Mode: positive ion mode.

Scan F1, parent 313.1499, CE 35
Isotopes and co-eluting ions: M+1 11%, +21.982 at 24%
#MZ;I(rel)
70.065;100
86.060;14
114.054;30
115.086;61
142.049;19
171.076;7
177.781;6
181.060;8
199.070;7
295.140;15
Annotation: C13H21N4O5+; most likely C13H20N4O5 as [M+H]+. No structure assigned. Class: Carboxylic acids and derivatives. Estimated probability 1.00. Elutes at 459 s.
Ranked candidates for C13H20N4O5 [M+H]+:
  NC(=O)C1CCCN1C(=O)CNC(=O)C1CC(O)CN1C=O (in silico), p=0.20
  something else, p=0.80
Peaks:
  m/z 295.140 C13H19N4O4+ (H2O lost)
  m/z 199.070 C8H11N2O4+ (C5H10N2O lost)
  m/z 181.060 C8H9N2O3+ (C5H12N2O2 lost)
  m/z 171.076 C7H11N2O3+ (C6H10N2O2 lost)
  m/z 142.049 C6H8NO3+ (C7H13N3O2 lost)
  m/z 115.086 C5H11N2O+ (C8H10N2O4 lost)
  m/z 114.054 C5H8NO2+ (C8H13N3O3 lost)
  m/z 86.060 C4H8NO+
  m/z 70.065 C4H8N+

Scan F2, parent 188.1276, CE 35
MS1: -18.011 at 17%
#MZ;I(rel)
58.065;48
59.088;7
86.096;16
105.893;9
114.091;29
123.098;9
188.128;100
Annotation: The ion is C9H18NO3+. Estimated probability 0.99. Elutes at 481 s.
Ranked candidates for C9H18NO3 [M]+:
  (4,4-dimethylmorpholin-4-ium-2-yl) propanoate, CCC(=O)OC1C[N+](C)(C)CCO1, p=0.22
  something else, p=0.78
Peaks:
  m/z 188.128 C9H18NO3+ precursor
  m/z 114.091 C6H12NO+ (C3H6O2 lost)
  m/z 86.096 C5H12N+ (C4H6O3 lost)
  m/z 58.065 C3H8N+ (C6H10O3 lost)

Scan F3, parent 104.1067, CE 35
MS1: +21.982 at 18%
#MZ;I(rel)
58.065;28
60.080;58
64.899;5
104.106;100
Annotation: The ion is C5H14NO+. Estimated probability 1.00. Elutes at 452 s.
Peaks:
  m/z 104.106 C5H14NO+ precursor
  m/z 60.080 C3H10N+ (C2H4O lost)
  m/z 58.065 C3H8N+ (C2H6O lost)

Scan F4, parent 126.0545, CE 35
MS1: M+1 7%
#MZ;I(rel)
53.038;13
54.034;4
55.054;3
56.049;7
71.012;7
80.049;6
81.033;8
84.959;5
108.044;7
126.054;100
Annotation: C6H8NO2+; most likely C6H7NO2 as [M+H]+. No structure assigned. Estimated probability 0.76. Elutes at 478 s.
Ranked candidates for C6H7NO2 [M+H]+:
  2-methyl-4H-1,4-oxazepin-5-one, CC1=CNC(=O)C=CO1, p=0.05
  5-hydroxy-2-methyl-3H-pyridin-4-one, CC1=NC=C(O)C(=O)C1, p=0.04
  5-hydroxy-6-methyl-3H-pyridin-4-one, CC1=C(O)C(=O)CC=N1, p=0.03
  something else, p=0.88
Peaks:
  m/z 126.054 C6H8NO2+ precursor
  m/z 108.044 C6H6NO+ (H2O lost)
  m/z 81.033 C5H5O+ (CH3NO lost)
  m/z 80.049 C5H6N+ (CH2O2 lost)
  m/z 71.012 C3H3O2+ (C3H5N lost)
  m/z 56.049 C3H6N+ (C3H2O2 lost)
  m/z 55.054 C4H7+ (C2HNO2 lost)
  m/z 54.034 C3H4N+ (C3H4O2 lost)
  m/z 53.038 C4H5+ (C2H3NO2 lost)

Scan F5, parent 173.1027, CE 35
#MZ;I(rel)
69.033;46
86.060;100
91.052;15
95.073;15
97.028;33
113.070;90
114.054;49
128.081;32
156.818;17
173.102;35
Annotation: C6H13N4O2+; most likely C6H12N4O2 as [M+H]+. No structure assigned. Estimated probability 0.98. Elutes at 448 s.
Ranked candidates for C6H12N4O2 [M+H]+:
  N=C(N)NCCCC(=O)C(N)=O (in silico), p=0.14
  something else, p=0.86
Peaks:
  m/z 173.102 C6H13N4O2+ precursor
  m/z 128.081 C5H10N3O+ (CH3NO lost)
  m/z 114.054 C5H8NO2+ (CH5N3 lost)
  m/z 113.070 C5H9N2O+ (CH4N2O lost)
  m/z 86.060 C4H8NO+ (C2H5N3O lost)
  m/z 69.033 C4H5O+ (C2H8N4O lost)

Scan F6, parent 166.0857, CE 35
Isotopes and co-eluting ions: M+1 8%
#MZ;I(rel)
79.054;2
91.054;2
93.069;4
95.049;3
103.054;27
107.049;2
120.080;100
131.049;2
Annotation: Putatively Phenylalanine (C9H11NO2, [M+H]+): NC(Cc1ccccc1)C(=O)O. Elutes at 484 s.
Peaks:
  m/z 120.080 C8H10N+ (CH2O2 lost)
  m/z 107.049 C7H7O+ (C2H5NO lost)
  m/z 103.054 C8H7+ (CH5NO2 lost)
  m/z 95.049 C6H7O+ (C3H5NO lost)
  m/z 93.069 C7H9+ (C2H3NO2 lost)
  m/z 91.054 C7H7+ (C2H5NO2 lost)
  m/z 79.054 C6H7+ (C3H5NO2 lost)

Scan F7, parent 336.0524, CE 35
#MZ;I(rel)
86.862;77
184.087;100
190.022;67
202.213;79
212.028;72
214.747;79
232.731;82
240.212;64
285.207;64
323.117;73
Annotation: No annotation. Elutes at 478 s.

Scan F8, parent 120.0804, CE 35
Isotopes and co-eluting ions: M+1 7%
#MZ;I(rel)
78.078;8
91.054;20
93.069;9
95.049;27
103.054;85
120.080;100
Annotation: The ion is C8H10N+. Possibly formed in the source. Estimated probability 1.00. Elutes at 493 s.
Peaks:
  m/z 120.080 C8H10N+ precursor
  m/z 103.054 C8H7+ (NH3 lost)
  m/z 93.069 C7H9+ (HCN lost)
  m/z 91.054 C7H7+ (CH3N lost)

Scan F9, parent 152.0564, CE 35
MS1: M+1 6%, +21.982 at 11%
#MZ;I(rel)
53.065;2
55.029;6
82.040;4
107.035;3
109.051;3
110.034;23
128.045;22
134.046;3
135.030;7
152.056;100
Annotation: The ion is C5H6N5O+. Estimated probability 1.00. Elutes at 456 s.
Peaks:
  m/z 152.056 C5H6N5O+ precursor
  m/z 135.030 C5H3N4O+ (NH3 lost)
  m/z 134.046 C5H4N5+ (H2O lost)
  m/z 110.034 C4H4N3O+ (CH2N2 lost)
  m/z 109.051 C4H5N4+ (HNCO lost)
  m/z 107.035 C4H3N4+ (CH3NO lost)
  m/z 82.040 C3H4N3+ (C2H2N2O lost)
  m/z 55.029 C2H3N2+ (C3H3N3O lost)

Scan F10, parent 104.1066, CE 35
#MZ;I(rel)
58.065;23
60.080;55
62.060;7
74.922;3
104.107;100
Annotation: Best structure, with high confidence: Choline, C[N+](C)(C)CCO (C5H14NO, [M]+). Estimated probability 0.97. Elutes at 460 s.
Ranked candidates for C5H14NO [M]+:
  Choline, C[N+](C)(C)CCO, p=0.97
  something else, p=0.03
Peaks:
  m/z 104.107 C5H14NO+ precursor
  m/z 62.060 C2H8NO+ (C3H6 lost)
  m/z 60.080 C3H10N+ protonated trimethylamine
  m/z 58.065 C3H8N+ dimethyliminium

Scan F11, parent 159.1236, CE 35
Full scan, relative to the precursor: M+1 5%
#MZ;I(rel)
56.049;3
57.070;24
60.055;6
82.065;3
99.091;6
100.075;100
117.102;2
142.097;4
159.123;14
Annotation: C6H15N4O+; most likely C6H14N4O as [M+H]+. No structure assigned. Estimated probability 0.99. Elutes at 476 s.
Peaks:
  m/z 159.123 C6H15N4O+ precursor
  m/z 100.075 C5H10NO+ (CH5N3 lost)
  m/z 99.091 C5H11N2+ (CH4N2O lost)
  m/z 57.070 C4H9+ (C2H6N4O lost)

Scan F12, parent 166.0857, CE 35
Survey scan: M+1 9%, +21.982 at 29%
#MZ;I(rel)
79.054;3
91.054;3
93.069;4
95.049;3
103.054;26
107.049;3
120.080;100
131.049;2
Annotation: [M+H]+ of Phenylalanine (C9H11NO2); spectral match. NC(Cc1ccccc1)C(=O)O. Elutes at 490 s.
Peaks:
  m/z 120.080 C8H10N+ (CH2O2 lost)
  m/z 107.049 C7H7O+ (C2H5NO lost)
  m/z 103.054 C8H7+ (CH5NO2 lost)
  m/z 95.049 C6H7O+ (C3H5NO lost)
  m/z 93.069 C7H9+ (C2H3NO2 lost)
  m/z 91.054 C7H7+ (C2H5NO2 lost)
  m/z 79.054 C6H7+ (C3H5NO2 lost)

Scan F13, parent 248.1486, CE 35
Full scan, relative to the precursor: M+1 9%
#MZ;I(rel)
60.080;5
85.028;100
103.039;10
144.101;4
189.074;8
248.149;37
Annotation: Lipid CAR 4:0;O (C11H21NO5, [M+H]+), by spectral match. Elutes at 458 s.
Peaks:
  m/z 248.149 C11H22NO5+ precursor
  m/z 189.074 C8H13O5+ (C3H9N lost)
  m/z 144.101 C7H14NO2+ (C4H8O3 lost)
  m/z 103.039 C4H7O3+ (C7H15NO2 lost)
  m/z 85.028 C4H5O2+ (C7H17NO3 lost)
  m/z 60.080 C3H10N+ (C8H12O5 lost)

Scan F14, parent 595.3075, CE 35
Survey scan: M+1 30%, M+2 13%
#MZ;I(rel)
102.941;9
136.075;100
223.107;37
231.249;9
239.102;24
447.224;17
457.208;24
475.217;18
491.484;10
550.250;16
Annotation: C27H43N6O9+; most likely C27H39N5O9 as [M+NH4]+. No structure assigned. Estimated probability 0.95. Elutes at 462 s.
Peaks:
  m/z 550.250 C25H36N5O9+ (C2H7N lost)
  m/z 475.217 C23H31N4O7+ (C4H12N2O2 lost)
  m/z 239.102 C11H15N2O4+
  m/z 223.107 C11H15N2O3+
  m/z 136.075 C8H10NO+

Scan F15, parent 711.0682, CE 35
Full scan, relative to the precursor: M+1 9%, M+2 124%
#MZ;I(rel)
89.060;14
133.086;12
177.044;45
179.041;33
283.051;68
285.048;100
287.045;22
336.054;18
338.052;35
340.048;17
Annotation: Not annotated. Elutes at 481 s.

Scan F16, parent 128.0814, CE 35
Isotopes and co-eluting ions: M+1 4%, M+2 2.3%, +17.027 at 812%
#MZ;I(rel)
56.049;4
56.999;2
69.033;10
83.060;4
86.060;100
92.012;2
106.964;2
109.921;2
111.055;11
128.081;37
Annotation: The ion is C5H10N3O+. Estimated probability 1.00. Elutes at 487 s.
Peaks:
  m/z 128.081 C5H10N3O+ precursor
  m/z 111.055 C5H7N2O+ (NH3 lost)
  m/z 86.060 C4H8NO+ (CH2N2 lost)
  m/z 69.033 C4H5O+ (CH5N3 lost)

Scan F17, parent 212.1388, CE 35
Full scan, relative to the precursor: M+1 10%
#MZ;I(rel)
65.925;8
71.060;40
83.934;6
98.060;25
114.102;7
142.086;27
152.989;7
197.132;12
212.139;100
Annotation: The ion is C10H18N3O2+. Estimated probability 1.00. Elutes at 476 s.
Peaks:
  m/z 212.139 C10H18N3O2+ precursor
  m/z 142.086 C7H12NO2+ (C3H6N2 lost)
  m/z 114.102 C5H12N3+ (C5H6O2 lost)
  m/z 98.060 C5H8NO+ (C5H10N2O lost)
  m/z 71.060 C3H7N2+ (C7H11NO2 lost)

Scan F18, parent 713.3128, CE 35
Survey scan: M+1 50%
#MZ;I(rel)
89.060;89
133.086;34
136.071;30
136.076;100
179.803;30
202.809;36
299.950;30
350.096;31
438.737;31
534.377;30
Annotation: Unassigned. Elutes at 459 s.

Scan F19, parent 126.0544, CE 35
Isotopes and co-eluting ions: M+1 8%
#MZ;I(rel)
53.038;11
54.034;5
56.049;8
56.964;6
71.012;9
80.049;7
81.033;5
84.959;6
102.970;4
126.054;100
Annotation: The ion is C6H8NO2+. Estimated probability 1.00. Elutes at 444 s.
Peaks:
  m/z 126.054 C6H8NO2+ precursor
  m/z 81.033 C5H5O+ (CH3NO lost)
  m/z 80.049 C5H6N+ (CH2O2 lost)
  m/z 71.012 C3H3O2+ (C3H5N lost)
  m/z 56.049 C3H6N+ (C3H2O2 lost)
  m/z 54.034 C3H4N+ (C3H4O2 lost)
  m/z 53.038 C4H5+ (C2H3NO2 lost)

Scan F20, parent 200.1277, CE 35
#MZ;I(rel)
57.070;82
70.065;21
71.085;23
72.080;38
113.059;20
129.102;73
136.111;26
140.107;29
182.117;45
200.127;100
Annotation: The ion is C10H18NO3+. Estimated probability 0.99. Elutes at 473 s.
Peaks:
  m/z 200.127 C10H18NO3+ precursor
  m/z 182.117 C10H16NO2+ (H2O lost)
  m/z 140.107 C8H14NO+ (C2H4O2 lost)
  m/z 136.111 C9H14N+ (CH2O2 + H2O lost)
  m/z 113.059 C6H9O2+ (C4H9NO lost)
  m/z 72.080 C4H10N+ (C6H8O3 lost)
  m/z 71.085 C5H11+ (C5H7NO3 lost)
  m/z 70.065 C4H8N+ (C6H10O3 lost)
  m/z 57.070 C4H9+ (C6H9NO3 lost)

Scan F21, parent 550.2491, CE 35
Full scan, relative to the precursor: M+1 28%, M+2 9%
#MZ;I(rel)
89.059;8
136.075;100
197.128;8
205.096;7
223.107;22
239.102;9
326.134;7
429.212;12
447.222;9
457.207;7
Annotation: C25H36N5O9+; most likely C25H35N5O9 as [M+H]+. No structure assigned. Estimated probability 0.98. Elutes at 444 s.
Ranked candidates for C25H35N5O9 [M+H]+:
  CC(C)CC(NC(=O)C1CCC(=O)N1)C(=O)NC(CO)C(=O)NC(Cc1ccc(O)cc1)C(=O)NCC(=O)O (in silico), p=0.12
  CCC(C)C(NC(=O)C1CCC(=O)N1)C(=O)NC(CO)C(=O)NC(Cc1ccc(O)cc1)C(=O)NCC(=O)O (in silico), p=0.04
  something else, p=0.84
Peaks:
  m/z 457.207 C23H29N4O6+ (C2H7NO3 lost)
  m/z 447.222 C22H31N4O6+ (C3H5NO3 lost)
  m/z 429.212 C22H29N4O5+ (C3H7NO4 lost)
  m/z 326.134 C14H20N3O6+
  m/z 239.102 C11H15N2O4+
  m/z 223.107 C11H15N2O3+
  m/z 205.096 C11H13N2O2+
  m/z 197.128 C10H17N2O2+
  m/z 136.075 C8H10NO+
  m/z 89.059 C4H9O2+

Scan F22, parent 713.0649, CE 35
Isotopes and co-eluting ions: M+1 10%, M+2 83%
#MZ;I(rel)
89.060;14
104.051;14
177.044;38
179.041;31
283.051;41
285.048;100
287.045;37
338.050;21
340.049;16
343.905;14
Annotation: Not annotated. Elutes at 482 s.

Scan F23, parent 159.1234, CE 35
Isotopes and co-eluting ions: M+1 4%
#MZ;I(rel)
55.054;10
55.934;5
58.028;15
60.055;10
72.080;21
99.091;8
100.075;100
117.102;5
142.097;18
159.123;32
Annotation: C6H15N4O+; most likely C6H14N4O as [M+H]+. No structure assigned. Estimated probability 0.99. Elutes at 447 s.
Ranked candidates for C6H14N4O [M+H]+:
  N-[4-(diaminomethylideneamino)butyl]formamide, N=C(N)NCCCCNC=O (in silico), p=0.16
  N=COCCCCNC(=N)N (in silico), p=0.03
  something else, p=0.81
Peaks:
  m/z 159.123 C6H15N4O+ precursor
  m/z 142.097 C6H12N3O+ (NH3 lost)
  m/z 117.102 C5H13N2O+ (CH2N2 lost)
  m/z 100.075 C5H10NO+ (CH5N3 lost)
  m/z 99.091 C5H11N2+ (CH4N2O lost)
  m/z 72.080 C4H10N+ (C2H5N3O lost)
  m/z 58.028 C2H4NO+ (C4H11N3 lost)
  m/z 55.054 C4H7+ (C2H8N4O lost)

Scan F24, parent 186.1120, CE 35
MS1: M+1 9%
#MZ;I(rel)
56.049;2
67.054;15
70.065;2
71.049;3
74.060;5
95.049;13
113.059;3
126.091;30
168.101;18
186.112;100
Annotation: The ion is C9H16NO3+. Estimated probability 1.00. Elutes at 493 s.
Peaks:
  m/z 186.112 C9H16NO3+ precursor
  m/z 168.101 C9H14NO2+ (H2O lost)
  m/z 126.091 C7H12NO+ (C2H4O2 lost)
  m/z 113.059 C6H9O2+ (C3H7NO lost)
  m/z 95.049 C6H7O+ (C3H9NO2 lost)
  m/z 74.060 C3H8NO+ (C6H8O2 lost)
  m/z 71.049 C4H7O+ (C5H9NO2 lost)
  m/z 70.065 C4H8N+ (C5H8O3 lost)
  m/z 67.054 C5H7+ (C4H9NO3 lost)
  m/z 56.049 C3H6N+ (C6H10O3 lost)

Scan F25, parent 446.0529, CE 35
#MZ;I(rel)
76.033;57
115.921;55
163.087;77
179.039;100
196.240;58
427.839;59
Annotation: Unassigned. Elutes at 476 s.

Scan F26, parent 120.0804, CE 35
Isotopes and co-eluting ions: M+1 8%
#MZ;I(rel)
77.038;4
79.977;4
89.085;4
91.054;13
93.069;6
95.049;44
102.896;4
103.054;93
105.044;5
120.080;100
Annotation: The ion is C8H10N+. Possibly formed in the source. Estimated probability 1.00. Elutes at 490 s.
Peaks:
  m/z 120.080 C8H10N+ precursor
  m/z 103.054 C8H7+ (NH3 lost)
  m/z 93.069 C7H9+ (HCN lost)
  m/z 91.054 C7H7+ (CH3N lost)
  m/z 77.038 C6H5+ (C2H5N lost)

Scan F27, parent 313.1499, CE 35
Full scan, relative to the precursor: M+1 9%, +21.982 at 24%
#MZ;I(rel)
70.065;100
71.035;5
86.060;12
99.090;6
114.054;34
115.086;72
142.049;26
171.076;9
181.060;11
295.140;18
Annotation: The ion is C13H21N4O5+. Class: Carboxylic acids and derivatives. Estimated probability 1.00. Elutes at 465 s.
Peaks:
  m/z 295.140 C13H19N4O4+ (H2O lost)
  m/z 181.060 C8H9N2O3+ (C5H12N2O2 lost)
  m/z 171.076 C7H11N2O3+ (C6H10N2O2 lost)
  m/z 142.049 C6H8NO3+ (C7H13N3O2 lost)
  m/z 115.086 C5H11N2O+ (C8H10N2O4 lost)
  m/z 114.054 C5H8NO2+ (C8H13N3O3 lost)
  m/z 86.060 C4H8NO+
  m/z 70.065 C4H8N+

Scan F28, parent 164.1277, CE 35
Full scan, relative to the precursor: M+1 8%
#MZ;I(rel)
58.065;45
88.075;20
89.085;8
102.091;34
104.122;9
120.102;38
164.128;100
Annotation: The ion is C7H18NO3+. Estimated probability 1.00. Elutes at 460 s.
Peaks:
  m/z 164.128 C7H18NO3+ precursor
  m/z 120.102 C5H14NO2+ (C2H4O lost)
  m/z 102.091 C5H12NO+ (C2H6O2 lost)
  m/z 88.075 C4H10NO+ (C3H8O2 lost)
  m/z 58.065 C3H8N+ (C4H10O3 lost)

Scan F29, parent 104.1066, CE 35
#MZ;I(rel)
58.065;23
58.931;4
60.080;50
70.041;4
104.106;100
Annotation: The ion is C5H14NO+. Estimated probability 1.00. Elutes at 449 s.
Peaks:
  m/z 104.106 C5H14NO+ precursor
  m/z 60.080 C3H10N+ (C2H4O lost)
  m/z 58.065 C3H8N+ (C2H6O lost)

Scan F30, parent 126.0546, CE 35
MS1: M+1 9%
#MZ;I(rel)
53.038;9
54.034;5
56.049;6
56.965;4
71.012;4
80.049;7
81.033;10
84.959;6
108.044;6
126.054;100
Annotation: The ion is C6H8NO2+. Estimated probability 1.00. Elutes at 492 s.
Peaks:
  m/z 126.054 C6H8NO2+ precursor
  m/z 108.044 C6H6NO+ (H2O lost)
  m/z 81.033 C5H5O+ (CH3NO lost)
  m/z 80.049 C5H6N+ (CH2O2 lost)
  m/z 71.012 C3H3O2+ (C3H5N lost)
  m/z 56.049 C3H6N+ (C3H2O2 lost)
  m/z 54.034 C3H4N+ (C3H4O2 lost)
  m/z 53.038 C4H5+ (C2H3NO2 lost)

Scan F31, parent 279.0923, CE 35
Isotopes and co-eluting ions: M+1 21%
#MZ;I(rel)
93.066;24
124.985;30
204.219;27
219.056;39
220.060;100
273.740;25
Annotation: No confident match or formula. Elutes at 492 s.

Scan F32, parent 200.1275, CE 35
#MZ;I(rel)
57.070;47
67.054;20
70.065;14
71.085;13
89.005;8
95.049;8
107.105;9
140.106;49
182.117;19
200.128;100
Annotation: The ion is C10H18NO3+. Estimated probability 1.00. Elutes at 457 s.
Peaks:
  m/z 200.128 C10H18NO3+ precursor
  m/z 182.117 C10H16NO2+ (H2O lost)
  m/z 140.106 C8H14NO+ (C2H4O2 lost)
  m/z 95.049 C6H7O+ (C4H11NO2 lost)
  m/z 71.085 C5H11+ (C5H7NO3 lost)
  m/z 70.065 C4H8N+ (C6H10O3 lost)
  m/z 67.054 C5H7+ (C5H11NO3 lost)
  m/z 57.070 C4H9+ (C6H9NO3 lost)

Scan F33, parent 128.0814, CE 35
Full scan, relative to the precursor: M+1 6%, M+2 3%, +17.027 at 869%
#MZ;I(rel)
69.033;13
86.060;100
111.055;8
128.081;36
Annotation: The ion is C5H10N3O+. Estimated probability 1.00. Elutes at 490 s.
Ranked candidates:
  4-guanidinobutanoic acid, NC(N)=NCCCC(=O)O as [M+H-H2O]+, p=0.07
  NC1=NCCCC(=O)N1 as [M+H]+ (in silico), p=0.04
  something else, p=0.89
Peaks:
  m/z 128.081 C5H10N3O+ precursor
  m/z 111.055 C5H7N2O+ (NH3 lost)
  m/z 86.060 C4H8NO+ (CH2N2 lost)
  m/z 69.033 C4H5O+ (CH5N3 lost)

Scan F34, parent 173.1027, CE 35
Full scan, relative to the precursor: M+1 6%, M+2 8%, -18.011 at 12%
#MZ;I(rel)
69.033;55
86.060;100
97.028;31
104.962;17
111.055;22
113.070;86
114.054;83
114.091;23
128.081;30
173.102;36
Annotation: C6H13N4O2+; most likely C6H12N4O2 as [M+H]+. No structure assigned. Estimated probability 0.98. Elutes at 452 s.
Ranked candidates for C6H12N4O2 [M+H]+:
  N=C(N)NCCCC(=O)C(N)=O (in silico), p=0.14
  something else, p=0.86
Peaks:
  m/z 173.102 C6H13N4O2+ precursor
  m/z 128.081 C5H10N3O+ (CH3NO lost)
  m/z 114.054 C5H8NO2+ (CH5N3 lost)
  m/z 113.070 C5H9N2O+ (CH4N2O lost)
  m/z 111.055 C5H7N2O+ (CH6N2O lost)
  m/z 86.060 C4H8NO+ (C2H5N3O lost)
  m/z 69.033 C4H5O+ (C2H8N4O lost)

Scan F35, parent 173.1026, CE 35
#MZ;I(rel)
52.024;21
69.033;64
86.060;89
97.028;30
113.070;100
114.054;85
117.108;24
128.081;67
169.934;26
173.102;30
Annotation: C6H13N4O2+; most likely C6H12N4O2 as [M+H]+. No structure assigned. Class: Carboxylic acids and derivatives. Estimated probability 0.98. Elutes at 455 s.
Ranked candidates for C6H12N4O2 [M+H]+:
  N=C(N)NCCCC(=O)C(N)=O (in silico), p=0.14
  something else, p=0.86
Peaks:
  m/z 173.102 C6H13N4O2+ precursor
  m/z 128.081 C5H10N3O+ (CH3NO lost)
  m/z 114.054 C5H8NO2+ (CH5N3 lost)
  m/z 113.070 C5H9N2O+ (CH4N2O lost)
  m/z 86.060 C4H8NO+ (C2H5N3O lost)
  m/z 69.033 C4H5O+ (C2H8N4O lost)

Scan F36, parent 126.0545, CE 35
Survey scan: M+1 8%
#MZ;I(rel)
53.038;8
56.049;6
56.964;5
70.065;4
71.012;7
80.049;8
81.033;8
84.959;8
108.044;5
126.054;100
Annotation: The ion is C6H8NO2+. Estimated probability 1.00. Elutes at 450 s.
Peaks:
  m/z 126.054 C6H8NO2+ precursor
  m/z 108.044 C6H6NO+ (H2O lost)
  m/z 81.033 C5H5O+ (CH3NO lost)
  m/z 80.049 C5H6N+ (CH2O2 lost)
  m/z 71.012 C3H3O2+ (C3H5N lost)
  m/z 70.065 C4H8N+ (C2O2 lost)
  m/z 56.049 C3H6N+ (C3H2O2 lost)
  m/z 53.038 C4H5+ (C2H3NO2 lost)

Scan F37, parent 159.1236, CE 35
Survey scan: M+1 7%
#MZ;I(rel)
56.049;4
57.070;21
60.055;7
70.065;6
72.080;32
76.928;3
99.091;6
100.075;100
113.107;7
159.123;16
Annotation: C6H15N4O+; most likely C6H14N4O as [M+H]+. No structure assigned. Estimated probability 0.96. Elutes at 481 s.
Peaks:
  m/z 159.123 C6H15N4O+ precursor
  m/z 100.075 C5H10NO+ (CH5N3 lost)
  m/z 99.091 C5H11N2+ (CH4N2O lost)
  m/z 72.080 C4H10N+ (C2H5N3O lost)
  m/z 70.065 C4H8N+ (C2H7N3O lost)
  m/z 57.070 C4H9+ (C2H6N4O lost)
  m/z 56.049 C3H6N+ (C3H9N3O lost)

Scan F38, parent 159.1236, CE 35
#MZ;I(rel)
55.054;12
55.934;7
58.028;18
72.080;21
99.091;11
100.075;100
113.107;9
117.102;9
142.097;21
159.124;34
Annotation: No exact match. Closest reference: a known compound, C=CC(=O)NCCCCN=C(N)N ([M+H]+ 185.1397), shifted by -26.0157 (-C2H2). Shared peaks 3, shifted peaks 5. Likely C6H14N4O, observed as [M+H]+. Most simply C2H2 fewer, position undetermined. Treat the relationship as a lead only. Elutes at 454 s.
Peaks:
  m/z 159.124 C6H15N4O+ precursor
  m/z 142.097 C6H12N3O+ (NH3 lost)
  m/z 117.102 C5H13N2O+ (CH2N2 lost)
  m/z 100.075 C5H10NO+ (CH5N3 lost)
  m/z 99.091 C5H11N2+ (CH4N2O lost)
  m/z 72.080 C4H10N+ (C2H5N3O lost)
  m/z 58.028 C2H4NO+ (C4H11N3 lost)

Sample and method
Sample origin: Homo sapiens
MS platform: Obitrap ID-X Tribrid
Clinical group: deceased body donor
Material: tibial bone
Decomposition stage: Fresh
Method: HILIC, positive ESI, metabolomics
Time: 2-10 days (fresh, pre-placement)
Project: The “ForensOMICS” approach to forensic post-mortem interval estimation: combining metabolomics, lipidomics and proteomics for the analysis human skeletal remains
